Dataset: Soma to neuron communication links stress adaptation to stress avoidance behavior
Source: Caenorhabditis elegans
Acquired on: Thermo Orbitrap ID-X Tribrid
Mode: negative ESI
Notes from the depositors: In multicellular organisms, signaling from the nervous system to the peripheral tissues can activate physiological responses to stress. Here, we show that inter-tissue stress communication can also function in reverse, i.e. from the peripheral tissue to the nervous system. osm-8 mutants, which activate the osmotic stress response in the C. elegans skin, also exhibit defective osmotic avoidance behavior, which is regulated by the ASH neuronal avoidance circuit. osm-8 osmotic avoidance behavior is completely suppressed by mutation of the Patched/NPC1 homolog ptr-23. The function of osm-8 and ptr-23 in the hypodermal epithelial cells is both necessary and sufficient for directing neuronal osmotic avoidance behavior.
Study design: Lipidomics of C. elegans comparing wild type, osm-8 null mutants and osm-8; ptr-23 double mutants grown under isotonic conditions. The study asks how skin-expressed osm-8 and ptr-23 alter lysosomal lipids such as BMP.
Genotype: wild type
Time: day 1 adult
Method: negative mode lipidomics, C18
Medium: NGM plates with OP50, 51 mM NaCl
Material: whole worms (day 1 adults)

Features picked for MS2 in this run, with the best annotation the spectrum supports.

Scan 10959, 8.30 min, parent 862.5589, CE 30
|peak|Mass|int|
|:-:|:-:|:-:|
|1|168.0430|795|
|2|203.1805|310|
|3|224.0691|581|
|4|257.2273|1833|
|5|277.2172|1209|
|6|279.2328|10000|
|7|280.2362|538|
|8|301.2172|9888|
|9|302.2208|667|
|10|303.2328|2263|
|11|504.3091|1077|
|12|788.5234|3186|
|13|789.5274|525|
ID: Lipid: PC 18:2_20:5 (C46H78NO8P, [M+CH3COO]-).
Peak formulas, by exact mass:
- 168.0430: C4H11NO4P-
- 224.0691: C7H15NO5P-
- 257.2273: C19H29-
- 277.2172: C18H29O2-
- 279.2328: C18H31O2-
- 301.2172: C20H29O2-
- 303.2328: C20H31O2-
- 504.3091: C25H47NO7P-
- 788.5234: C45H75NO8P- loss of C3H6O2

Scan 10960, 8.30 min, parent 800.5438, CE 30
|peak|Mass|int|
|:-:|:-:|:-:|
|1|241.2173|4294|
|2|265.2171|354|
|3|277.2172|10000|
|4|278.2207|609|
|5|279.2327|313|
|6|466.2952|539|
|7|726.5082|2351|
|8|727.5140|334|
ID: PC 15:0_18:3, C41H76NO8P, [M+CH3COO]-; phosphatidylcholine by its class-specific fragments.
Peak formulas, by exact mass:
- 241.2173: C15H29O2-
- 277.2172: C18H29O2-
- 466.2952: C22H45NO7P-
- 726.5082: C40H73NO8P- loss of C3H6O2

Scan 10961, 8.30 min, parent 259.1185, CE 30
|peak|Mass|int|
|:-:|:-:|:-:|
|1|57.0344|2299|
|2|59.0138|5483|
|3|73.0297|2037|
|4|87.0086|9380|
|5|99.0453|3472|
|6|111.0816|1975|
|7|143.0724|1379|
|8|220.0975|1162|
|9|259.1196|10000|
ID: Ion formula C12H19O6-; adduct and structure open.
Peak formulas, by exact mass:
- 57.0344: C3H5O-
- 59.0138: C2H3O2-
- 73.0297: C3H5O2-
- 87.0086: C3H3O3-
- 99.0453: C5H7O2-
- 111.0816: C7H11O-
- 259.1196: C12H19O6- precursor

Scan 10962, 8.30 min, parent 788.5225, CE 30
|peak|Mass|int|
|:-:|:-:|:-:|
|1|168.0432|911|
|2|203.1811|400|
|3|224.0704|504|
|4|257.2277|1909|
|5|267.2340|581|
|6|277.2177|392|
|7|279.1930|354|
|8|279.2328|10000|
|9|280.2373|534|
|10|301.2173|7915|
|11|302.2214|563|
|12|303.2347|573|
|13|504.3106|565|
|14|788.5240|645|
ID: Likely formula C45H76NO8P ([M-H]-, ion C45H75NO8P-).
Structure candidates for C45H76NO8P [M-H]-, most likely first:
- CCC=CCC=CCC=CCC=CCC=CCCCC(=O)OC(COC(=O)CCCCCCCC=CCC=CCCCCC)COP(=O)(O)OCCN(C)C, p=43%
- CCC=CCC=CCC=CCC=CCC=CCCCC(=O)OCC(COP(=O)(O)OCCN(C)C)OC(=O)CCCCCCCC=CCC=CCCCCC, p=27%
- something else, p=30%
Peak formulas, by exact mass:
- 168.0432: C4H11NO4P-
- 203.1811: C15H23-
- 257.2277: C19H29-
- 279.2328: C18H31O2-
- 301.2173: C20H29O2-
- 504.3106: C25H47NO7P-
- 788.5240: C45H75NO8P- precursor

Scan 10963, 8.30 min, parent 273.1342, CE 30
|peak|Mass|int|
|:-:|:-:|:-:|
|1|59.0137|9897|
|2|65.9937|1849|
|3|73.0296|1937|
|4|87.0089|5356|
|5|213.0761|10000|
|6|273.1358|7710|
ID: Ion formula C13H21O6-; adduct and structure open.
Peak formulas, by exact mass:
- 59.0137: C2H3O2-
- 73.0296: C3H5O2-
- 87.0089: C3H3O3-
- 213.0761: C10H13O5- loss of C3H8O
- 273.1358: C13H21O6- precursor

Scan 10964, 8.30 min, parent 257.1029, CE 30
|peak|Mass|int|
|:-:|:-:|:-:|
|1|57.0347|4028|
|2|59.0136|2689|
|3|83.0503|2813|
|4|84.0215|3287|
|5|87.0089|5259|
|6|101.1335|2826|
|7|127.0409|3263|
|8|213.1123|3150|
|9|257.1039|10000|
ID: Ion formula C12H17O6-; adduct and structure open.
Peak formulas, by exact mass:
- 57.0347: C3H5O-
- 59.0136: C2H3O2-
- 83.0503: C5H7O-
- 87.0089: C3H3O3-
- 127.0409: C6H7O3-
- 213.1123: C11H17O4- loss of CO2
- 257.1039: C12H17O6- precursor

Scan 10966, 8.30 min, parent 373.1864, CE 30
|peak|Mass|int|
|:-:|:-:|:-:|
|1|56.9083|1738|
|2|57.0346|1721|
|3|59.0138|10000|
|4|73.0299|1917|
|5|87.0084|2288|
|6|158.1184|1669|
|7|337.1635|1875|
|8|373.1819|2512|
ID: Ion formula C18H29O8-; adduct and structure open.
Peak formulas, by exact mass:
- 57.0346: C3H5O-
- 59.0138: C2H3O2-
- 73.0299: C3H5O2-
- 87.0084: C3H3O3-

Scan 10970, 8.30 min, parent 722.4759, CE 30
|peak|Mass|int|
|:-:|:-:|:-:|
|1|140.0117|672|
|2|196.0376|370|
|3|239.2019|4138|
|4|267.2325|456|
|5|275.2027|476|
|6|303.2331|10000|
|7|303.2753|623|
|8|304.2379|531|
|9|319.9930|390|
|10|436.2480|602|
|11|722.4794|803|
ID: Fragments are those of a phosphatidylethanolamine. Mass fits PE 15:1_20:4, C40H70NO8P, as [M-H]-.
Peak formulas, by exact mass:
- 140.0117: C2H7NO4P-
- 239.2019: C15H27O2-
- 267.2325: C17H31O2-
- 303.2331: C20H31O2-
- 436.2480: C20H39NO7P-
- 722.4794: C40H69NO8P- precursor

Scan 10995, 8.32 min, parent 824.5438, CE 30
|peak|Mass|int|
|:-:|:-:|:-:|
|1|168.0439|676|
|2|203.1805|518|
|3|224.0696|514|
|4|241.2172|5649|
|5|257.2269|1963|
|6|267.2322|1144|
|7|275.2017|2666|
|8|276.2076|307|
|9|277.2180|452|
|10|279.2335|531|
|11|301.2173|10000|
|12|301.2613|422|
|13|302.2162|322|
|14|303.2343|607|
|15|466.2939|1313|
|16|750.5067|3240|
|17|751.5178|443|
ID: phosphatidylcholine; PC 15:0_20:5; C43H76NO8P; [M+CH3COO]-.
Peak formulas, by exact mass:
- 168.0439: C4H11NO4P-
- 203.1805: C15H23-
- 224.0696: C7H15NO5P-
- 241.2172: C15H29O2-
- 257.2269: C19H29-
- 267.2322: C17H31O2-
- 275.2017: C18H27O2-
- 277.2180: C18H29O2-
- 279.2335: C18H31O2-
- 301.2173: C20H29O2-
- 466.2939: C22H45NO7P-
- 750.5067: C42H73NO8P- loss of C3H6O2

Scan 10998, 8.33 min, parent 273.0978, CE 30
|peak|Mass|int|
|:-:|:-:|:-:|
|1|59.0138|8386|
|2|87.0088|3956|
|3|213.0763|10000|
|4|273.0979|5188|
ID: Ion formula C12H17O7-; adduct and structure open.
Peak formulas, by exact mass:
- 59.0138: C2H3O2-
- 87.0088: C3H3O3-
- 213.0763: C10H13O5- loss of C2H4O2
- 273.0979: C12H17O7- precursor

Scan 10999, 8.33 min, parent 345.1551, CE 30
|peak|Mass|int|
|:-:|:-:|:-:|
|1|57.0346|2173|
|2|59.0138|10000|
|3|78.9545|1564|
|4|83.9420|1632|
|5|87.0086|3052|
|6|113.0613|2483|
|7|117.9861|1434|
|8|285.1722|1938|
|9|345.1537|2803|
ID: Ion formula C16H25O8-; adduct and structure open.
Peak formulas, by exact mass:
- 57.0346: C3H5O-
- 59.0138: C2H3O2-
- 87.0086: C3H3O3-
- 113.0613: C6H9O2-
- 345.1537: C16H25O8- precursor

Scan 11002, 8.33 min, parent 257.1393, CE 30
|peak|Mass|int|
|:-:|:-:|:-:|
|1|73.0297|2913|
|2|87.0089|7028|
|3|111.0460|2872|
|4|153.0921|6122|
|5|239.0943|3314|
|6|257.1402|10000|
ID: Ion formula C13H21O5-; adduct and structure open.
Peak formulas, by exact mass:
- 73.0297: C3H5O2-
- 87.0089: C3H3O3-
- 111.0460: C6H7O2-
- 153.0921: C9H13O2-
- 257.1402: C13H21O5- precursor

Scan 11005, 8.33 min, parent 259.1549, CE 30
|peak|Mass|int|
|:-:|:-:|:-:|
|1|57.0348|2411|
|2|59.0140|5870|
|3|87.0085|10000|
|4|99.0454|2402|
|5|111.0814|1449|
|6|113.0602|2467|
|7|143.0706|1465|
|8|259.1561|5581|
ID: Ion formula C13H23O5-; adduct and structure open.
Peak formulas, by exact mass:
- 57.0348: C3H5O-
- 59.0140: C2H3O2-
- 87.0085: C3H3O3-
- 99.0454: C5H7O2-
- 111.0814: C7H11O-
- 113.0602: C6H9O2-
- 143.0706: C7H11O3-
- 259.1561: C13H23O5- precursor

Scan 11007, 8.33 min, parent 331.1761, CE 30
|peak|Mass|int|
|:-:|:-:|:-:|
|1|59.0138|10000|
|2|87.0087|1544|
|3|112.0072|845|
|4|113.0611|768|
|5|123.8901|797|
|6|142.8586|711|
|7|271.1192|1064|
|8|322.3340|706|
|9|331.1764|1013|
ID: Ion formula C16H27O7-; adduct and structure open.
Peak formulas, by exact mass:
- 59.0138: C2H3O2-
- 87.0087: C3H3O3-
- 113.0611: C6H9O2-
- 271.1192: C13H19O6- loss of C3H8O
- 331.1764: C16H27O7- precursor

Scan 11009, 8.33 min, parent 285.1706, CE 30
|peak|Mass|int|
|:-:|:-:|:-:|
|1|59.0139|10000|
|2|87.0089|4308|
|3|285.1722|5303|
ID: Ion formula C15H25O5-; adduct and structure open.
Peak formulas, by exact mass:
- 59.0139: C2H3O2-
- 87.0089: C3H3O3-
- 285.1722: C15H25O5- precursor

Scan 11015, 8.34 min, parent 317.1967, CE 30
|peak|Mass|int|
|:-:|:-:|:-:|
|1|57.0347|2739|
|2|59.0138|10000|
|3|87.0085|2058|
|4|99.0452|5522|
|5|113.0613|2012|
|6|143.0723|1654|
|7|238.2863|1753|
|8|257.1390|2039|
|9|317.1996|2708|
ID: Ion formula C16H29O6-; adduct and structure open.
Peak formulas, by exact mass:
- 57.0347: C3H5O-
- 59.0138: C2H3O2-
- 87.0085: C3H3O3-
- 99.0452: C5H7O2-
- 113.0613: C6H9O2-
- 143.0723: C7H11O3-
- 257.1390: C13H21O5- loss of C3H8O
- 317.1996: C16H29O6- precursor

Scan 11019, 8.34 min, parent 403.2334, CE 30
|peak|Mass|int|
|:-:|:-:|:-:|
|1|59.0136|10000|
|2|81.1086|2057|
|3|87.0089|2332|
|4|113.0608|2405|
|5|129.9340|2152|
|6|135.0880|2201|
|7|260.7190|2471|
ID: Ion formula C20H35O8-; adduct and structure open.
Peak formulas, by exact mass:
- 59.0136: C2H3O2-
- 87.0089: C3H3O3-
- 113.0608: C6H9O2-

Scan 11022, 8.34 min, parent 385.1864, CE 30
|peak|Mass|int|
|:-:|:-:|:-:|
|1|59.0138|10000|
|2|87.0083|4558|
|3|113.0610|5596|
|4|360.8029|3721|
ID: Ion formula C19H29O8-; adduct and structure open.
Peak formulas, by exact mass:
- 59.0138: C2H3O2-
- 87.0083: C3H3O3-
- 113.0610: C6H9O2-

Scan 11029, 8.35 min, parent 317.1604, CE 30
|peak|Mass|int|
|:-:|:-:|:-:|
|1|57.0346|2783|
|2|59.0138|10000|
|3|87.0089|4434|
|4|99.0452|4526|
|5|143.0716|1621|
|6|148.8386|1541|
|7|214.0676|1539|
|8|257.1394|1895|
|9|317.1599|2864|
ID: Ion formula C15H25O7-; adduct and structure open.
Peak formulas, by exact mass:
- 57.0346: C3H5O-
- 59.0138: C2H3O2-
- 87.0089: C3H3O3-
- 99.0452: C5H7O2-
- 143.0716: C7H11O3-
- 257.1394: C13H21O5- loss of C2H4O2
- 317.1599: C15H25O7- precursor

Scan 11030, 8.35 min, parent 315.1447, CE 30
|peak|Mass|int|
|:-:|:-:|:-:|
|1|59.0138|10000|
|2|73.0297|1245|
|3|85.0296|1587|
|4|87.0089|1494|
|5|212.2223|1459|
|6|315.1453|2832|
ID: Ion formula probably C15H23O7-.
Peak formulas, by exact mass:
- 59.0138: C2H3O2-
- 73.0297: C3H5O2-
- 85.0296: C4H5O2-
- 87.0089: C3H3O3-
- 315.1453: C15H23O7- precursor

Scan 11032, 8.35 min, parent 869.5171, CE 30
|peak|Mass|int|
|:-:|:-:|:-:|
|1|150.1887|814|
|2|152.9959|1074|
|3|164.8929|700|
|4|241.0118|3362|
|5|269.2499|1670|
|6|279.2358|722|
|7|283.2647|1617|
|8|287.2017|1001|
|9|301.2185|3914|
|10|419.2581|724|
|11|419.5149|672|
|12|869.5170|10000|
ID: [M-H]- of PI 37:5, C46H79O13P (rule-based lipid annotation).
Peak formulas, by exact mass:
- 152.9959: C3H6O5P-
- 241.0118: C6H10O8P-
- 283.2647: C18H35O2-
- 287.2017: C19H27O2-
- 419.2581: C28H35O3-
- 869.5170: C46H78O13P- precursor

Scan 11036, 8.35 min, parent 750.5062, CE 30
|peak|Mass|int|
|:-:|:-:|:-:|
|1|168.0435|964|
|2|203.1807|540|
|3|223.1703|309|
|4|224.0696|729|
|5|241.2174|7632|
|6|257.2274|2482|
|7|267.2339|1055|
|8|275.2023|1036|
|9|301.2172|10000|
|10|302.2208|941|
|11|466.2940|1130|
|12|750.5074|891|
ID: Likely formula C42H74NO8P ([M-H]-, ion C42H73NO8P-).
Structure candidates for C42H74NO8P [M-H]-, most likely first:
- PE-NMe2(15:0/20:5(5Z,8Z,11Z,14Z,17Z)), CCC=CCC=CCC=CCC=CCC=CCCCC(=O)OC(COC(=O)CCCCCCCCCCCCCC)COP(=O)(O)OCCN(C)C, p=24%
- PE-NMe2(20:5(5Z,8Z,11Z,14Z,17Z)/15:0), CCC=CCC=CCC=CCC=CCC=CCCCC(=O)OCC(COP(=O)(O)OCCN(C)C)OC(=O)CCCCCCCCCCCCCC, p=23%
- something else, p=53%
Peak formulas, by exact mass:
- 168.0435: C4H11NO4P-
- 203.1807: C15H23-
- 224.0696: C7H15NO5P-
- 241.2174: C15H29O2-
- 257.2274: C19H29-
- 275.2023: C18H27O2-
- 301.2172: C20H29O2-
- 466.2940: C22H45NO7P-
- 750.5074: C42H73NO8P- precursor

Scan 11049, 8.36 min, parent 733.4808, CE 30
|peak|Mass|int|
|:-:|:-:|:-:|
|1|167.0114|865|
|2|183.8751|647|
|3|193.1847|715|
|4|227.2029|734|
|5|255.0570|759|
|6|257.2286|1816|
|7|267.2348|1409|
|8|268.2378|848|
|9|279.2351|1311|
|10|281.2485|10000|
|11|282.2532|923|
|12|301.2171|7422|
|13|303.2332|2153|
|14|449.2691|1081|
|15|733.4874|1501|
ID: Likely formula C42H71O8P ([M-H]-, ion C42H70O8P-). Likely class: Glycerophospholipids.
Structure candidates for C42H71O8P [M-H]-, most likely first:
- CCC=CCC=CCC=CCC=CCC=CCCCC(=O)OC(COC(=O)CCCCCCCC=CCCCCCCCC)COP(=O)(O)OC, p=47%
- CCC=CCC=CCC=CCC=CCC=CCCCC(=O)OCC(COP(=O)(O)OC)OC(=O)CCCCCCCC=CCCCCCCCC (in silico), p=4%
- something else, p=49%
Peak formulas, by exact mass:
- 167.0114: C4H8O5P-
- 281.2485: C18H33O2-
- 301.2171: C20H29O2-
- 303.2332: C20H31O2-
- 733.4874: C42H70O8P- precursor

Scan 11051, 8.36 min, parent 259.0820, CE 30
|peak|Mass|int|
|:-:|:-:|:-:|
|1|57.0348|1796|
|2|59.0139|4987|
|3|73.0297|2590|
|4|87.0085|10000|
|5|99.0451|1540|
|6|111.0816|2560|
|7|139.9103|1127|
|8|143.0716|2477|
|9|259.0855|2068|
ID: Ion formula C11H15O7-; adduct and structure open.
Peak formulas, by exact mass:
- 57.0348: C3H5O-
- 59.0139: C2H3O2-
- 73.0297: C3H5O2-
- 87.0085: C3H3O3-
- 99.0451: C5H7O2-
- 111.0816: C7H11O-
- 143.0716: C7H11O3-

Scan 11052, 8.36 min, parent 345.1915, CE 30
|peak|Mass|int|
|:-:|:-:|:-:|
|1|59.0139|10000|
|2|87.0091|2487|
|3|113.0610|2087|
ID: Ion formula C17H29O7-; adduct and structure open.
Peak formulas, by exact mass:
- 59.0139: C2H3O2-
- 87.0091: C3H3O3-
- 113.0610: C6H9O2-

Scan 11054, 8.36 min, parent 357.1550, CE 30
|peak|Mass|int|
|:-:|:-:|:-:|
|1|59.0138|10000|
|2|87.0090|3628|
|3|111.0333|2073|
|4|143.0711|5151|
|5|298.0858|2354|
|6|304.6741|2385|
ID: Ion formula C17H25O8-; adduct and structure open.
Peak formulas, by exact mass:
- 59.0138: C2H3O2-
- 87.0090: C3H3O3-
- 143.0711: C7H11O3-

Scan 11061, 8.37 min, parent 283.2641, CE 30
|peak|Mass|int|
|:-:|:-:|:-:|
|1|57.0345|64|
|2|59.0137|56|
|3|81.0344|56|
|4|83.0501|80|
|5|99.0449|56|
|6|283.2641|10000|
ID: Ion formula C18H35O2-; adduct and structure open. Likely class: Fatty Acyls. Possibly formed in the source.
Peak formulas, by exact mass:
- 57.0345: C3H5O-
- 59.0137: C2H3O2-
- 81.0344: C5H5O-
- 83.0501: C5H7O-
- 99.0449: C5H7O2-
- 283.2641: C18H35O2- precursor

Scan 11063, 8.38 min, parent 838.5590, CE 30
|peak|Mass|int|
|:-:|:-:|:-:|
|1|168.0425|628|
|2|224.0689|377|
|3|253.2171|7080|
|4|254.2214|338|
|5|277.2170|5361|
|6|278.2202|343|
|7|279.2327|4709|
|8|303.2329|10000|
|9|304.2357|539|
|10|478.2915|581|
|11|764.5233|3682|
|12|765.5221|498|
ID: Fragments are those of a phosphatidylcholine. Mass fits PC 36:5, C44H78NO8P, as [M+CH3COO]-.
Peak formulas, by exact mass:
- 168.0425: C4H11NO4P-
- 253.2171: C16H29O2-
- 277.2170: C18H29O2-
- 279.2327: C18H31O2-
- 303.2329: C20H31O2-
- 764.5233: C43H75NO8P- loss of C3H6O2

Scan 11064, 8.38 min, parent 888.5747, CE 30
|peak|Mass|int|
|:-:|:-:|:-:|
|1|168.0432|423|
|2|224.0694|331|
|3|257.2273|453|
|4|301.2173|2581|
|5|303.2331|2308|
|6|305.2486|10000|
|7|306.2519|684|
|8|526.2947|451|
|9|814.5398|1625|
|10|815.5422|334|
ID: [M+CH3COO]- of PC 40:8, C48H80NO8P (rule-based lipid annotation).
Peak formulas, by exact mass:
- 168.0432: C4H11NO4P-
- 257.2273: C19H29-
- 301.2173: C20H29O2-
- 303.2331: C20H31O2-
- 305.2486: C20H33O2-
- 526.2947: C27H45NO7P-
- 814.5398: C47H77NO8P- loss of C3H6O2
